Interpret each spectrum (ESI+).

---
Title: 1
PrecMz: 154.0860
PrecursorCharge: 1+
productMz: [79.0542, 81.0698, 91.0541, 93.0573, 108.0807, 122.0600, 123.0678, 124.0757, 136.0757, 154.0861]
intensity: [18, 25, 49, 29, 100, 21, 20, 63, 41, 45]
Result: Likely formula C8H11NO2 ([M+H]+, ion C8H12NO2+). Observed at 3.8 min. Energy setting: 60.
Annotated peaks: 154.0861 C8H12NO2+ precursor; 136.0757 C8H10NO+ loss of H2O; 124.0757 C7H10NO+ loss of CH2O; 123.0678 C7H9NO+•; 122.0600 C7H8NO+ loss of CH4O; 108.0807 C7H10N+ loss of CH2O2; 93.0573 C6H7N+•; 91.0541 C7H7+ loss of CH5NO2; 81.0698 C6H9+ loss of C2H3NO2; 79.0542 C6H7+ loss of C2H5NO2

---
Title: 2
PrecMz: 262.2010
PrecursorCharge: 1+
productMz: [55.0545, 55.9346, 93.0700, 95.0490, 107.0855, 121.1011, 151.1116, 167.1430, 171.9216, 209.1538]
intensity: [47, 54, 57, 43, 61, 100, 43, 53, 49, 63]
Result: Likely formula C13H24O4 ([M+NH4]+, ion C13H28NO4+). Observed at 3.8 min. Energy setting: 60.
Annotated peaks: 209.1538 C13H21O2+ loss of 2 H2O + NH3; 167.1430 C11H19O+ loss of C2H9NO3; 151.1116 C10H15O+; 121.1011 C9H13+; 107.0855 C8H11+; 95.0490 C6H7O+; 93.0700 C7H9+; 55.0545 C4H7+

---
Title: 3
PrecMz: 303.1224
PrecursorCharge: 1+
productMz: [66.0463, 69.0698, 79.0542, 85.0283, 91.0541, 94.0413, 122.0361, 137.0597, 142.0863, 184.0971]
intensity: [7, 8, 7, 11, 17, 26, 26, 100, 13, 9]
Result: Likely formula C17H18O5 ([M+H]+, ion C17H19O5+). Observed at 3.9 min. Energy setting: 60.
Annotated peaks: 137.0597 C8H9O2+; 122.0361 C7H6O2+•; 94.0413 C6H6O+•; 91.0541 C7H7+; 85.0283 C4H5O2+; 79.0542 C6H7+; 69.0698 C5H9+

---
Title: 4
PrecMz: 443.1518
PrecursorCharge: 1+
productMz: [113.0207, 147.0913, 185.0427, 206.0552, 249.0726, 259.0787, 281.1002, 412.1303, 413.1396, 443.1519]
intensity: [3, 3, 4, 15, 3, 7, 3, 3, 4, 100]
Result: Likely formula C18H28O11 ([M+Na]+, ion C18H28NaO11+). Observed at 3.9 min. Energy setting: 60.
Annotated peaks: 443.1519 C18H28NaO11+ precursor; 281.1002 C12H18NaO6+; 259.0787 C9H16NaO7+; 249.0726 C11H14NaO5+; 206.0552 C9H11NaO4+•; 185.0427 C6H10NaO5+; 113.0207 C3H6NaO3+

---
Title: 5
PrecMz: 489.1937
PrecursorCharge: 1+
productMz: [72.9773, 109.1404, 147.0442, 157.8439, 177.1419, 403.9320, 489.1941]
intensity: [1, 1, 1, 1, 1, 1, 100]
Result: Not annotated. Observed at 3.9 min. Energy setting: 60.

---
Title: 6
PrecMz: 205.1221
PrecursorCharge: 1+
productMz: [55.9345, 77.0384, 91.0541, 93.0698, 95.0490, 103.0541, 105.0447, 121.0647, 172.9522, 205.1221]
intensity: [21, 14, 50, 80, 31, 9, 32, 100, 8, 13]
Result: Ion formula C13H17O2+; adduct and structure open. Observed at 3.9 min. Energy setting: 60.
Annotated peaks: 205.1221 C13H17O2+ precursor; 121.0647 C8H9O+ loss of C5H8O; 103.0541 C8H7+; 95.0490 C6H7O+; 93.0698 C7H9+; 91.0541 C7H7+; 77.0384 C6H5+

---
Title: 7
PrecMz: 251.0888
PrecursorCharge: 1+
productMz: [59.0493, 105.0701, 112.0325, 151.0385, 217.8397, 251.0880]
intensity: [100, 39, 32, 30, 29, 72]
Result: Likely formula C11H16O5 ([M+Na]+, ion C11H16NaO5+). Class: Phenols. Another ion of the same compound would help confirm this. Observed at 3.9 min. Energy setting: 60.
Annotated peaks: 251.0880 C11H16NaO5+ precursor; 151.0385 C8H7O3+; 105.0701 C8H9+; 59.0493 C3H7O+

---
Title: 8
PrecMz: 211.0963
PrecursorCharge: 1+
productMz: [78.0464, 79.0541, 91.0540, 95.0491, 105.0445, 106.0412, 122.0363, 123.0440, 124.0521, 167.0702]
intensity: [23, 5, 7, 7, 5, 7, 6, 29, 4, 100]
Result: Ion formula C11H15O4+; adduct and structure open. Class: Phenols. Observed at 3.9 min. Energy setting: 60.
Annotated peaks: 167.0702 C9H11O3+ loss of C2H4O; 123.0440 C7H7O2+ loss of C4H8O2; 95.0491 C6H7O+; 91.0540 C7H7+; 79.0541 C6H7+; 78.0464 C6H6+•

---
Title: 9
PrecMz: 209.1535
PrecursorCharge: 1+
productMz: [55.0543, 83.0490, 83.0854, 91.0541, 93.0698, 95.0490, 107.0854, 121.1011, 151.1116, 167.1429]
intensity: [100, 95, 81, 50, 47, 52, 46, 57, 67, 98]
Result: Ion formula C13H21O2+; adduct and structure open. Observed at 3.9 min. Energy setting: 60.
Annotated peaks: 167.1429 C11H19O+ loss of C2H2O; 151.1116 C10H15O+ loss of C3H6O; 121.1011 C9H13+ loss of C4H8O2; 107.0854 C8H11+; 95.0490 C6H7O+; 93.0698 C7H9+; 91.0541 C7H7+; 83.0854 C6H11+; 83.0490 C5H7O+; 55.0543 C4H7+

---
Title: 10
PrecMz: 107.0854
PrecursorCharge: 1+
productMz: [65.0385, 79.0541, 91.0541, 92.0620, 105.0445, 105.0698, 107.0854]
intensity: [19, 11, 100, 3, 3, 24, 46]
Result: Ion formula C8H11+; adduct and structure open. Observed at 3.9 min. Energy setting: 60.
Annotated peaks: 107.0854 C8H11+ precursor; 91.0541 C7H7+ loss of CH4; 79.0541 C6H7+ loss of C2H4; 65.0385 C5H5+ loss of C3H6

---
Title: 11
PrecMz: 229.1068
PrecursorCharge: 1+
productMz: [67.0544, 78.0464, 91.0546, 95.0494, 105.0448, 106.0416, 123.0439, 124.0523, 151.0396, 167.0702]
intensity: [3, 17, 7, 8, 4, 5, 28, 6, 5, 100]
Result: Likely formula C11H16O5 ([M+H]+, ion C11H17O5+). Class: Phenols. Observed at 3.9 min. Energy setting: 60.
Annotated peaks: 167.0702 C9H11O3+ loss of C2H6O2; 151.0396 C8H7O3+ loss of C3H10O2; 123.0439 C7H7O2+; 95.0494 C6H7O+; 91.0546 C7H7+; 78.0464 C6H6+•
Possible structures for C11H16O5 [M+H]+ (probability): 49% 3-(4-hydroxy-3,5-dimethoxyphenyl)propane-1,2-diol, COc1cc(CC(O)CO)cc(OC)c1O; 51% none of these

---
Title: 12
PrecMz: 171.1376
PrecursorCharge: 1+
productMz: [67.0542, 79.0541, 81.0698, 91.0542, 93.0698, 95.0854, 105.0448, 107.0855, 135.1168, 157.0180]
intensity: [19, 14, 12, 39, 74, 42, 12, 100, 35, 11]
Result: Ion formula C10H19O2+; adduct and structure open. Observed at 3.9 min. Energy setting: 60.
Annotated peaks: 135.1168 C10H15+ loss of 2 H2O; 107.0855 C8H11+ loss of C2H8O2; 95.0854 C7H11+ loss of C3H8O2; 93.0698 C7H9+ loss of C3H10O2; 91.0542 C7H7+ loss of C3H12O2; 81.0698 C6H9+ loss of C4H10O2; 79.0541 C6H7+ loss of C4H12O2; 67.0542 C5H7+

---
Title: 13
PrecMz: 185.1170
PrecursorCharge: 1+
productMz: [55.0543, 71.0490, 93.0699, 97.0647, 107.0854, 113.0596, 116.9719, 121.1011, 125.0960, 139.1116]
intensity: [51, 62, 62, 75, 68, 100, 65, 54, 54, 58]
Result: Ion formula C10H17O3+; adduct and structure open. Observed at 3.9 min. Energy setting: 60.
Annotated peaks: 139.1116 C9H15O+ loss of CH2O2; 125.0960 C8H13O+ loss of C2H4O2; 121.1011 C9H13+ loss of CH2O2 + H2O; 113.0596 C6H9O2+ loss of C4H8O; 107.0854 C8H11+ loss of C2H6O3; 97.0647 C6H9O+ loss of C4H8O2; 93.0699 C7H9+ loss of C3H8O3; 71.0490 C4H7O+; 55.0543 C4H7+

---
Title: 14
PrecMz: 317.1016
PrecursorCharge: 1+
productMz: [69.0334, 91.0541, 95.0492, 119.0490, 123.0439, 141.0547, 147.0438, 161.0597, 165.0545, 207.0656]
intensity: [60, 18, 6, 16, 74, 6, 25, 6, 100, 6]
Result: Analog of 3`,4,4`,5,7-Pentahydroxyflavan (Oc1cc(O)c2c(c1)OC(c1ccc(O)c(O)c1)CC2O); mass difference +26.0157, +C2H2. Formula C17H16O6, [M+H]+. Reads as C2H2 more (two carbons and a double bond). The link is tentative. Observed at 4.0 min. Energy setting: 60.
Annotated peaks: 165.0545 C9H9O3+; 161.0597 C10H9O2+; 147.0438 C9H7O2+; 123.0439 C7H7O2+; 119.0490 C8H7O+; 95.0492 C6H7O+; 91.0541 C7H7+; 69.0334 C4H5O+

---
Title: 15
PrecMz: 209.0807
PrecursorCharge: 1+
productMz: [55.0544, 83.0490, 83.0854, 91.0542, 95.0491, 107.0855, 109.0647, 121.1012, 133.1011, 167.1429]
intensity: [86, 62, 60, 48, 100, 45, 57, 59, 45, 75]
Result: Ion formula C11H13O4+; adduct and structure open. Observed at 4.0 min. Energy setting: 60.
Annotated peaks: 121.1012 C9H13+ loss of C2O4; 109.0647 C7H9O+; 107.0855 C8H11+; 95.0491 C6H7O+; 91.0542 C7H7+; 83.0490 C5H7O+; 55.0544 C4H7+

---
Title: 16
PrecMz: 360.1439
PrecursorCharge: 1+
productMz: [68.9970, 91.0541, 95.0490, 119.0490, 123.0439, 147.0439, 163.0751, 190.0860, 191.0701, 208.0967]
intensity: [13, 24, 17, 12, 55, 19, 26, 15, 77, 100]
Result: Likely formula C19H21NO6 ([M+H]+, ion C19H22NO6+). Class: Flavonoids. Observed at 4.0 min. Energy setting: 60.
Annotated peaks: 208.0967 C11H14NO3+; 191.0701 C11H11O3+; 190.0860 C11H12NO2+; 163.0751 C10H11O2+; 147.0439 C9H7O2+; 123.0439 C7H7O2+; 119.0490 C8H7O+; 95.0490 C6H7O+; 91.0541 C7H7+; 68.9970 C3HO2+
Possible structures for C19H21NO6 [M+H]+ (probability): 12% Oc1ccc(C2Oc3cc(O)c(C4CCCN4)c(O)c3CC2O)cc1O (in silico); 3% Oc1ccc(C2Oc3c(c(O)cc(O)c3C3CCCN3)CC2O)cc1O (in silico); 85% none of these

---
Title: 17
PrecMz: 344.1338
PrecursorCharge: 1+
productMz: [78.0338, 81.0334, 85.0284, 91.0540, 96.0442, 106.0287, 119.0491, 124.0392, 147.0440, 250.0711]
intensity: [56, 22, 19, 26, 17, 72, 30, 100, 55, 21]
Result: Best ion formula, uncertain: C15H22NO8+. Another ion of the same compound would help confirm this. Observed at 4.0 min. Energy setting: 60.
Annotated peaks: 250.0711 C12H12NO5+ loss of C3H10O3; 147.0440 C9H7O2+; 119.0491 C8H7O+; 91.0540 C7H7+; 85.0284 C4H5O2+; 81.0334 C5H5O+

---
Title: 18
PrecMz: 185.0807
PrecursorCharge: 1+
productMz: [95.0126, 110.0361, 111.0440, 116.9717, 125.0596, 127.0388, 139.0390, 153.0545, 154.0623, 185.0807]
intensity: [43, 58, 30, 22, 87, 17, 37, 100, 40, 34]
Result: Likely formula C9H12O4 ([M+H]+, ion C9H13O4+). Class: Phenols. Observed at 4.1 min. Energy setting: 60.
Annotated peaks: 185.0807 C9H13O4+ precursor; 154.0623 C8H10O3+•; 153.0545 C8H9O3+ loss of CH4O; 139.0390 C7H7O3+ loss of C2H6O; 127.0388 C6H7O3+ loss of C3H6O; 125.0596 C7H9O2+ loss of C2H4O2; 111.0440 C6H7O2+ loss of C3H6O2; 110.0361 C6H6O2+•; 95.0126 C5H3O2+ loss of C4H10O2
Possible structures for C9H12O4 [M+H]+ (probability): 18% 3,4,5-Trimethoxyphenol, COc1cc(O)cc(OC)c1OC; 6% 2,4,5-trimethoxyphenol, COc1cc(OC)c(OC)cc1O; 6% 2,3,5-trimethoxyphenol, COc1cc(O)c(OC)c(OC)c1; 70% none of these

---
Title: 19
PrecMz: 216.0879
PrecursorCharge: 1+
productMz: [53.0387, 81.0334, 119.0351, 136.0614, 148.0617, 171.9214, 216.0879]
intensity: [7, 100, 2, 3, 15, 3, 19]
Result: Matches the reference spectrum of kinetin. Formula C10H9N5O, ion [M+H]+, structure c1coc(CNc2[nH]cnc3ncnc2-3)c1. (Imidazopyrimidines). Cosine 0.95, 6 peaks. Observed at 4.1 min. Energy setting: 60.
Annotated peaks: 216.0879 C10H10N5O+ precursor; 148.0617 C6H6N5+ (piece *CNc1[nH]cnc2ncnc1-2); 136.0614 C5H6N5+ protonated adenine; 81.0334 C5H5O+ (piece *Cc1ccco1); 53.0387 C4H5+

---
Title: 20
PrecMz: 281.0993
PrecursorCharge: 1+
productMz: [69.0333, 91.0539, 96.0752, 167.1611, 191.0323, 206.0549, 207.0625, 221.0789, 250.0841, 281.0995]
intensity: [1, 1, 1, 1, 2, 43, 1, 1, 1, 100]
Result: Likely formula C12H18O6 ([M+Na]+, ion C12H18NaO6+). Observed at 4.1 min. Energy setting: 60.
Annotated peaks: 281.0995 C12H18NaO6+ precursor; 206.0549 C9H11NaO4+•
Possible structures for C12H18O6 [M+Na]+ (probability): 12% 3-[4-(hydroxymethyl)-2,6-dimethoxyphenoxy]propane-1,2-diol, COc1cc(CO)cc(OC)c1OCC(O)CO; 4% 3-(3,4,5-trimethoxyphenoxy)propane-1,2-diol, COc1cc(OCC(O)CO)cc(OC)c1OC; 84% none of these

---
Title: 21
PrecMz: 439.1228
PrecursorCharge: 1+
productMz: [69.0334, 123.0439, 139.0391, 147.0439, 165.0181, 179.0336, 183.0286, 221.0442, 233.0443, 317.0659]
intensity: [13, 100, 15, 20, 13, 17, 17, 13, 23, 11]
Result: Likely formula C20H22O11 ([M+H]+, ion C20H23O11+). Observed at 4.1 min. Energy setting: 60.
Annotated peaks: 317.0659 C16H13O7+; 233.0443 C12H9O5+; 221.0442 C11H9O5+; 183.0286 C8H7O5+; 179.0336 C9H7O4+; 165.0181 C8H5O4+; 147.0439 C9H7O2+; 139.0391 C7H7O3+; 123.0439 C7H7O2+; 69.0334 C4H5O+

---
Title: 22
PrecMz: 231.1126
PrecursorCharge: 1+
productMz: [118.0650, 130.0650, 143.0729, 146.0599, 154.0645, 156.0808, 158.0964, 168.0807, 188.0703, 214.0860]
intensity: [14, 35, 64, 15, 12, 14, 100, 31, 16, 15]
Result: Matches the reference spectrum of Tetrahydroharman-3-carboxylic acid. Formula C13H14N2O2, ion [M+H]+, structure CC1NC(C(=O)O)Cc2c1[nH]c1ccccc21. Class: Alkaloids and derivatives / Harmala alkaloids. Observed at 4.1 min. Energy setting: 60.
Annotated peaks: 214.0860 C13H12NO2+ loss of NH3; 188.0703 C11H10NO2+ loss of C2H5N; 168.0807 C12H10N+ loss of CH5NO2; 158.0964 C11H12N+ loss of C2H3NO2; 156.0808 C11H10N+ loss of C2H5NO2; 154.0645 C11H8N+ loss of C2H7NO2; 146.0599 C9H8NO+ loss of C4H7NO; 143.0729 C10H9N+•; 130.0650 C9H8N+ indolylmethyl (quinolinium); 118.0650 C8H8N+

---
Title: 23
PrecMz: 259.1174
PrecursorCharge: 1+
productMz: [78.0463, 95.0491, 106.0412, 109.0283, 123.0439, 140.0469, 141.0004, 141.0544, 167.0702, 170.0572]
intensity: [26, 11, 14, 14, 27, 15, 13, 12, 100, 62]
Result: Likely formula C12H18O6 ([M+H]+, ion C12H19O6+). Observed at 4.1 min. Energy setting: 60.
Annotated peaks: 170.0572 C8H10O4+•; 167.0702 C9H11O3+ loss of C3H8O3; 141.0544 C7H9O3+; 140.0469 C7H8O3+•; 123.0439 C7H7O2+; 109.0283 C6H5O2+; 106.0412 C7H6O+•; 95.0491 C6H7O+; 78.0463 C6H6+•
Possible structures for C12H18O6 [M+H]+ (probability): 28% 3-[4-(hydroxymethyl)-2,6-dimethoxyphenoxy]propane-1,2-diol, COc1cc(CO)cc(OC)c1OCC(O)CO; 4% [4-methoxy-3,5-bis(methoxymethoxy)phenyl]methanol, COCOc1cc(CO)cc(OCOC)c1OC; 3% COc1cc(CO)cc(OC)c1OC(CO)CO (in silico); 65% none of these

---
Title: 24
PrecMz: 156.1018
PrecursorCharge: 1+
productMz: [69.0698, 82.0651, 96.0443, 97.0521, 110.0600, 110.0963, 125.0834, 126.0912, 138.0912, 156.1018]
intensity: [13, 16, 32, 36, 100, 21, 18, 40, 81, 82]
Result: Likely formula C8H13NO2 ([M+H]+, ion C8H14NO2+). Observed at 4.1 min. Energy setting: 60.
Annotated peaks: 156.1018 C8H14NO2+ precursor; 138.0912 C8H12NO+ loss of H2O; 126.0912 C7H12NO+ loss of CH2O; 110.0963 C7H12N+ loss of CH2O2; 110.0600 C6H8NO+ loss of C2H6O; 96.0443 C5H6NO+ loss of C3H8O; 82.0651 C5H8N+ loss of C3H6O2; 69.0698 C5H9+ loss of C3H5NO2

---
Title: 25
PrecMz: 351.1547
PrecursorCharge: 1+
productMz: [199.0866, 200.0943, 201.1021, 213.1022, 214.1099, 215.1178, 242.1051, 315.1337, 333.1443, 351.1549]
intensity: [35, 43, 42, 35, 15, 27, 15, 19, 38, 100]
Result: Likely formula C17H22N2O6 ([M+H]+, ion C17H23N2O6+). Observed at 4.1 min. Energy setting: 60.
Annotated peaks: 351.1549 C17H23N2O6+ precursor; 333.1443 C17H21N2O5+ loss of H2O; 315.1337 C17H19N2O4+ loss of 2 H2O; 242.1051 C14H14N2O2+•; 215.1178 C13H15N2O+; 214.1099 C13H14N2O+•; 213.1022 C13H13N2O+; 201.1021 C12H13N2O+; 200.0943 C12H12N2O+•; 199.0866 C12H11N2O+

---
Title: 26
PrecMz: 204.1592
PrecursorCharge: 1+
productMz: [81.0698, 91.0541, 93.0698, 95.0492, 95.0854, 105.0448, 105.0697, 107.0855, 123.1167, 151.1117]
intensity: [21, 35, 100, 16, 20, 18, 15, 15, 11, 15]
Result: Ion formula C10H22NO3+; adduct and structure open. Class: Prenol lipids. Observed at 4.1 min. Energy setting: 60.
Annotated peaks: 151.1117 C10H15O+ loss of 2 H2O + NH3; 123.1167 C9H15+ loss of CH7NO3; 107.0855 C8H11+ loss of C2H11NO3; 105.0697 C8H9+ loss of C2H13NO3; 95.0854 C7H11+; 95.0492 C6H7O+; 93.0698 C7H9+; 91.0541 C7H7+; 81.0698 C6H9+

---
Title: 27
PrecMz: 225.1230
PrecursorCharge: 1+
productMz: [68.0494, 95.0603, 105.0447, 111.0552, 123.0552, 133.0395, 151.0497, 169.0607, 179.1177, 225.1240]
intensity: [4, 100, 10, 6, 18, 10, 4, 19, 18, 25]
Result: Likely formula C11H16N2O3 ([M+H]+, ion C11H17N2O3+). Observed at 4.1 min. Energy setting: 60.
Annotated peaks: 225.1240 C11H17N2O3+ precursor; 179.1177 C10H15N2O+ loss of CH2O2; 169.0607 C7H9N2O3+ loss of C4H8; 123.0552 C6H7N2O+; 111.0552 C5H7N2O+; 105.0447 C6H5N2+; 95.0603 C5H7N2+

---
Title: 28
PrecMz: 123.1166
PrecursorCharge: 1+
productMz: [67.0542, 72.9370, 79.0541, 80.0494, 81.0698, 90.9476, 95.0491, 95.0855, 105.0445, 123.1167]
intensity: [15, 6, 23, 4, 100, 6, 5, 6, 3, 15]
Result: Ion formula C9H15+; adduct and structure open. Observed at 4.1 min. Energy setting: 60.
Annotated peaks: 123.1167 C9H15+ precursor; 95.0855 C7H11+ loss of C2H4; 81.0698 C6H9+ loss of C3H6; 79.0541 C6H7+ loss of C3H8; 67.0542 C5H7+ loss of C4H8

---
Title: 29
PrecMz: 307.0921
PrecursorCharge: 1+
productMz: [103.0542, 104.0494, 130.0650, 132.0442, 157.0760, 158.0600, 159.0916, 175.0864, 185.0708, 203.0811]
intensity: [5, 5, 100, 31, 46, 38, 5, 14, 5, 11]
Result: Likely formula C14H14N2O6 ([M+H]+, ion C14H15N2O6+). Observed at 4.1 min. Energy setting: 60.
Annotated peaks: 203.0811 C11H11N2O2+; 185.0708 C11H9N2O+; 175.0864 C10H11N2O+; 159.0916 C10H11N2+; 158.0600 C10H8NO+; 157.0760 C10H9N2+; 132.0442 C8H6NO+; 130.0650 C9H8N+; 104.0494 C7H6N+; 103.0542 C8H7+

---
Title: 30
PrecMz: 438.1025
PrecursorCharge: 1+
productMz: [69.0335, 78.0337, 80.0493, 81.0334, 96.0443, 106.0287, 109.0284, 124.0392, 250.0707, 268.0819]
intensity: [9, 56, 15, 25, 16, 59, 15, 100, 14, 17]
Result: Ion formula C19H20NO11+; adduct and structure open. Observed at 4.1 min. Energy setting: 60.
Annotated peaks: 268.0819 C12H14NO6+; 250.0707 C12H12NO5+; 124.0392 C6H6NO2+; 109.0284 C6H5O2+; 106.0287 C6H4NO+; 96.0443 C5H6NO+; 81.0334 C5H5O+; 80.0493 C5H6N+; 78.0337 C5H4N+; 69.0335 C4H5O+

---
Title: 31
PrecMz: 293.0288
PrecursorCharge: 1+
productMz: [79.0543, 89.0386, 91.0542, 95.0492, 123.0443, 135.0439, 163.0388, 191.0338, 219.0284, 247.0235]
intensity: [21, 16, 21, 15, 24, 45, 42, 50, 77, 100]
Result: Likely formula C13H8O8 ([M+H]+, ion C13H9O8+). Observed at 4.2 min. Energy setting: 60.
Annotated peaks: 247.0235 C12H7O6+ loss of CH2O2; 219.0284 C11H7O5+ loss of C2H2O3; 191.0338 C10H7O4+; 163.0388 C9H7O3+; 89.0386 C7H5+
Possible structures for C13H8O8 [M+H]+ (probability): 24% O=C(O)Cc1c2c3c(cc(O)c(O)c3oc1=O)C(=O)OC2; 12% Brevifolincarboxylic acid, O=C1CC(C(=O)O)c2c1oc(=O)c1cc(O)c(O)c(O)c21; 4% O=C1CC(C(=O)O)c2oc3c(O)c(O)c(O)cc3c(=O)c21; 60% none of these

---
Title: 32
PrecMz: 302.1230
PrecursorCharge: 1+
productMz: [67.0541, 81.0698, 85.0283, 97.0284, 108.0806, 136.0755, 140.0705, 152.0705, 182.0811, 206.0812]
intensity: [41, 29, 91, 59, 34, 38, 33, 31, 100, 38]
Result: Ion formula C13H20NO7+; adduct and structure open. Observed at 4.2 min. Energy setting: 60.
Annotated peaks: 206.0812 C11H12NO3+ loss of C2H8O4; 182.0811 C9H12NO3+; 152.0705 C8H10NO2+; 140.0705 C7H10NO2+; 136.0755 C8H10NO+; 108.0806 C7H10N+; 97.0284 C5H5O2+; 85.0283 C4H5O2+; 81.0698 C6H9+; 67.0541 C5H7+

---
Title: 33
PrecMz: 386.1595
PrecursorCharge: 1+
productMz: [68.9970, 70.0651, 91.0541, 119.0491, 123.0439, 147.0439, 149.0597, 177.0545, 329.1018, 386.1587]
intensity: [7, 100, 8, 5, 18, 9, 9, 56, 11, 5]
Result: Best ion formula, uncertain: C21H24NO6+. Another ion of the same compound would help confirm this. Observed at 4.2 min. Energy setting: 60.
Annotated peaks: 386.1587 C21H24NO6+ precursor; 329.1018 C18H17O6+ loss of C3H7N; 177.0545 C10H9O3+; 149.0597 C9H9O2+; 147.0439 C9H7O2+; 123.0439 C7H7O2+; 119.0491 C8H7O+; 91.0541 C7H7+; 70.0651 C4H8N+; 68.9970 C3HO2+

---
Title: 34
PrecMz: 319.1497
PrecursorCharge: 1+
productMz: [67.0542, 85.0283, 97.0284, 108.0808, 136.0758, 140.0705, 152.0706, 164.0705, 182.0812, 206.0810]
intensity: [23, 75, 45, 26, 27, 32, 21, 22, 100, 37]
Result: Likely formula C13H19NO7 ([M+NH4]+, ion C13H23N2O7+). Observed at 4.2 min. Energy setting: 60.
Annotated peaks: 206.0810 C11H12NO3+; 182.0812 C9H12NO3+; 164.0705 C9H10NO2+; 152.0706 C8H10NO2+; 140.0705 C7H10NO2+; 136.0758 C8H10NO+; 108.0808 C7H10N+; 97.0284 C5H5O2+; 85.0283 C4H5O2+; 67.0542 C5H7+
Possible structures for C13H19NO7 [M+NH4]+ (probability): 28% CCC1=C(C)C(=O)N(C2OC(CO)C(O)C(O)C2O)C1=O; 72% none of these

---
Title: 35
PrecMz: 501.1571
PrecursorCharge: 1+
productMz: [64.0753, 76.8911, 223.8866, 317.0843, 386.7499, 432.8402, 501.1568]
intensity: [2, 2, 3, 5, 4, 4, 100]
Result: Not annotated. Observed at 4.2 min. Energy setting: 60.

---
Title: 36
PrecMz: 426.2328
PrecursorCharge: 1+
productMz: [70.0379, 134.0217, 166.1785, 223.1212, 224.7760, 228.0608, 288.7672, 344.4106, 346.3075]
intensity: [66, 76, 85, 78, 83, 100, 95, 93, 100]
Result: Unassigned. Observed at 4.2 min. Energy setting: 60.

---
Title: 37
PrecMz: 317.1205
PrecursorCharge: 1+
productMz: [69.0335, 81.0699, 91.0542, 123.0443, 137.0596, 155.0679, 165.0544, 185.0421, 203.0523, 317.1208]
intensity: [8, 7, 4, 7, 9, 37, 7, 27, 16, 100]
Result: Likely formula C12H22O8 ([M+Na]+, ion C12H22NaO8+). Observed at 4.2 min. Energy setting: 60.
Annotated peaks: 317.1208 C12H22NaO8+ precursor; 203.0523 C6H12NaO6+; 185.0421 C6H10NaO5+; 165.0544 C9H9O3+; 155.0679 C6H12NaO3+; 137.0596 C8H9O2+; 123.0443 C7H7O2+; 91.0542 C7H7+; 81.0699 C6H9+; 69.0335 C4H5O+

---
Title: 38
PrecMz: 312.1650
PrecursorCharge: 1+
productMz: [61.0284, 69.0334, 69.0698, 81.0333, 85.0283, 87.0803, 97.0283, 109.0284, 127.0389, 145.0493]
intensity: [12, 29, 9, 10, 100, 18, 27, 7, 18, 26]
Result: Likely formula C12H22O8 ([M+NH4]+, ion C12H26NO8+). Observed at 4.2 min. Energy setting: 60.
Annotated peaks: 145.0493 C6H9O4+; 127.0389 C6H7O3+; 109.0284 C6H5O2+; 97.0283 C5H5O2+; 87.0803 C5H11O+; 85.0283 C4H5O2+; 81.0333 C5H5O+; 69.0698 C5H9+; 69.0334 C4H5O+; 61.0284 C2H5O2+

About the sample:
Source: Quercus ilex
Instrument: Thermo Q Exactive Orbitrap
Time: day 12
Method: positive mode
Material: leaf
Treatment: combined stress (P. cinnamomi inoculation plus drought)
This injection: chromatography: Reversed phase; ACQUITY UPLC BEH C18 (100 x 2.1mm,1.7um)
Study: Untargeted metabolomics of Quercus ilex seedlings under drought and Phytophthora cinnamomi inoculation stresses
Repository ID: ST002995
